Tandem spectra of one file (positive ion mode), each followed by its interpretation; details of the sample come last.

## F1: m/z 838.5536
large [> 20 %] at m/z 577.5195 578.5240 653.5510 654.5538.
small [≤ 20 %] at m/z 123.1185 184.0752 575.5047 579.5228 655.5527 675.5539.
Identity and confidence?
C46H81NO10P+; most likely C46H80NO10P as [M+H]+. No structure assigned. Class: Glycerophospholipids. Retention 9.7 min.
Fragment ions: 675.5539: C42H75O6+ (C4H6NO4P lost); 654.5538: C39H77NO4P+ (C7H4O6 lost); 577.5195: C37H69O4+

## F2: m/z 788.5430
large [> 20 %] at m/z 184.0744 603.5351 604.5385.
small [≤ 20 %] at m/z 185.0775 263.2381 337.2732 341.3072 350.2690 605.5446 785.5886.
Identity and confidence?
PS 36:2, C42H78NO10P, [M+H]+; phosphatidylserine by its class-specific fragments. Only the total of carbons and double bonds is known. Retention 9.8 min.
Fragment ions: 603.5351: C39H71O4+ (C3H8NO6P lost); 350.2690: C21H36NO3+

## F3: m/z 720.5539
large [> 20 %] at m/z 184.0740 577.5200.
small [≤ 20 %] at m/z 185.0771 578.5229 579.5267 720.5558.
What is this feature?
PC 31:0, C39H78NO8P, [M+H]+; phosphatidylcholine by its class-specific fragments. Retention 9.9 min.
Fragment ions: 720.5558: C39H79NO8P+ precursor; 577.5200: C37H69O4+ (C2H10NO4P lost)

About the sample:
Instrument: maXis
Study design: Untargeted LC-MS/MS metabolomics of a plate of diverse food items from the Global FoodOmics project. Samples are different foods extracted with ethanol, with solvent blanks and standard mixes run between them.
This injection: run type: blank; method: C18 UHPLC, positive mode, maXis Impact
Study: GFOP - Food - plate25 complex mixed
Keywords: GFOP, Food, complex
Accession: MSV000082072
